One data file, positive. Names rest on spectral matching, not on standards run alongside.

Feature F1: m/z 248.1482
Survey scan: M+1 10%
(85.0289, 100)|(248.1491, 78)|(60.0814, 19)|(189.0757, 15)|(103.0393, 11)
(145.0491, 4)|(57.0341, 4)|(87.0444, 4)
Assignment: Neutral losses: C3H9N (trimethylamine) to 189.0757. Diagnostic: 85.0289 acylcarnitine marker, 60.0814 protonated trimethylamine. Lipid CAR 4:0;O (C11H21NO5, [M+H]+), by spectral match. Compound class: acylcarnitine. Elutes at 583 s.

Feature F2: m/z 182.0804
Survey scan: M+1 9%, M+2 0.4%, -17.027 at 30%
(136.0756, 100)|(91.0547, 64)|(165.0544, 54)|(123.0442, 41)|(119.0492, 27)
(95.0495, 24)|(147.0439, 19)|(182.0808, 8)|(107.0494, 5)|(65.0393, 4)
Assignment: C9H11NO3, seen as [M+H]+. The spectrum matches Tyrosine, NC(Cc1ccc(O)cc1)C(=O)O (MSI level 2). Belongs to Organic acids and derivatives > Carboxylic acids and derivatives. Elutes at 593 s.

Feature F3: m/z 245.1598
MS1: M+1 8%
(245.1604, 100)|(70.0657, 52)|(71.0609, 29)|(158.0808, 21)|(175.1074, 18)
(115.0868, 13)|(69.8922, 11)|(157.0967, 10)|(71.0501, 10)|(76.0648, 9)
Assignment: Peaks explained: 71.0609 C3H7N2+, 70.0657 C4H8N+. C10H21N4O3+; most likely C10H20N4O3 as [M+H]+. No structure assigned. Likely class: Carboxylic acids and derivatives. Confidence 0.94. Elutes at 600 s.
Candidates for C10H20N4O3 [M+H]+, with the chance of each: CN=C(NC)NCCCC(NC(C)=O)C(=O)O (in silico) (0.22) | other (0.78)

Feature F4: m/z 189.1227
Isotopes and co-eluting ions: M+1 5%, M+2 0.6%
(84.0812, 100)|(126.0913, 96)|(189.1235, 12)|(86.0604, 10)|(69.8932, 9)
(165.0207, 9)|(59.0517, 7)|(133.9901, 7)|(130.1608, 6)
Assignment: The ion is C8H17N2O3+. Confidence 1.00. Elutes at 629 s.
Candidates for C8H16N2O3 [M+H]+, with the chance of each: N-alpha-acetyllysine, CC(=O)NC(CCCCN)C(=O)O (0.12) | other (0.88)

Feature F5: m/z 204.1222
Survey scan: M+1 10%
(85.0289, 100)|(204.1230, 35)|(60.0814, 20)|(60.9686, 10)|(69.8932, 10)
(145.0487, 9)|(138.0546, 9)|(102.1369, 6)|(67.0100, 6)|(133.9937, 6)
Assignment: The ion is C9H18NO4+. Likely class: Carboxylic acids and derivatives. Confidence 1.00. Elutes at 646 s.

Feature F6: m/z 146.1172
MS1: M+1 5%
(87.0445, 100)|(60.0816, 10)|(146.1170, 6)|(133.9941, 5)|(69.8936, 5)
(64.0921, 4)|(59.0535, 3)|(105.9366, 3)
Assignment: The ion is C7H16NO2+. Confidence 1.00. Elutes at 709 s.
Candidates for C7H16NO2 [M]+, with the chance of each: Deoxycarnitine, C[N+](C)(C)CCCC(=O)O (0.40) | Acetylcholine, CC(=O)OCC[N+](C)(C)C (0.32) | other (0.28)

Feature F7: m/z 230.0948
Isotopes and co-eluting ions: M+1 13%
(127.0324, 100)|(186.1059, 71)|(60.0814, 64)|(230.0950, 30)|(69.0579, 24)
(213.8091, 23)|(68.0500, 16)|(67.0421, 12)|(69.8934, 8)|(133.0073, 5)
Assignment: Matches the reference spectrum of Ergothioneine. Formula C9H16N3O2S, ion [M]+, structure C(=O)(O)C(Cc1c[nH]c(=S)[nH]1)[N+](C)(C)C. Compound class: Carboxylic acids and derivatives. Elutes at 710 s.

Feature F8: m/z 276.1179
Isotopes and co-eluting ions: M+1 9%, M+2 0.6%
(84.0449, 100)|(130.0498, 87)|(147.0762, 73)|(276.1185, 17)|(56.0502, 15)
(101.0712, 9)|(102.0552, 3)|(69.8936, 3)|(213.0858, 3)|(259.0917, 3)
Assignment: The ion is C10H18N3O6+. Likely class: Carboxylic acids and derivatives. Confidence 1.00. Elutes at 716 s.

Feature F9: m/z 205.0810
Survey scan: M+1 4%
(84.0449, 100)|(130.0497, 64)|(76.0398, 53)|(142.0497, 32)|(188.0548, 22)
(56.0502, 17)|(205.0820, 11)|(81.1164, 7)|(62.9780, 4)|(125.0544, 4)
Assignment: Putatively Glutamylglycine (C7H12N2O5, [M+H]+): NC(CCC(=O)NCC(=O)O)C(=O)O. Class: Organic acids and derivatives > Carboxylic acids and derivatives. Elutes at 717 s.

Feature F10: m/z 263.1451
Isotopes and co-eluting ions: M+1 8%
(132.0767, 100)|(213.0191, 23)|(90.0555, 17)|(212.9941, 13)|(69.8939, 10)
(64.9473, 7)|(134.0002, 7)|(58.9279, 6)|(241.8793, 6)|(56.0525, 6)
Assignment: Fragment formulas: 132.0767 C4H10N3O2+, 90.0555 C3H8NO2+. The ion is C8H19N6O4+. Confidence 0.91. Elutes at 724 s.

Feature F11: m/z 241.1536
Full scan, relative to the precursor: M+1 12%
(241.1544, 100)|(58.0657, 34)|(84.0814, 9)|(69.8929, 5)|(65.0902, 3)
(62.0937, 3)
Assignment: The ion is C12H21N2O3+. Confidence 0.92. Elutes at 739 s.

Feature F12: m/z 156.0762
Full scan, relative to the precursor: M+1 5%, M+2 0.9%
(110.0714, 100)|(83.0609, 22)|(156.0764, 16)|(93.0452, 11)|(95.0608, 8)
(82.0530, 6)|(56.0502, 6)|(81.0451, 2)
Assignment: Losses: CH2O2 (formic acid (or H2O + CO)) to 110.0714. Marker ions: 110.0714 histidine immonium. [M+H]+ of histidine (C6H9N3O2); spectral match. NC(Cc1cnc[nH]1)C(=O)O. (Carboxylic acids and derivatives). Elutes at 742 s.

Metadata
Species: Mus musculus
Acquired on: Thermo Q Exactive Orbitrap
Preparation in this study: Retinas extracted in 80% methanol with isotope-labelled amino acid standards, bead homogenized, dried, reconstituted in water. Z-HILIC/pHILIC column, pH 9 gradient, Q Exactive Orbitrap with polarity switching.
Study design: Mouse pups with oxygen-induced retinopathy were given L-serine or vehicle by intraperitoneal injection from postnatal day 12 to 16. Retinas were collected at postnatal day 17 for metabolomics to test how serine supplementation changes retinal metabolism.
Strain: C57BL/6J
Material: retina
Time: postnatal day 17
Dose: 0.6 ug/g body weight
Health: oxygen-induced retinopathy
Treatment: L-serine
Dataset: Exogenous L-serine supply protects against retinopathy of prematurity in a murine model
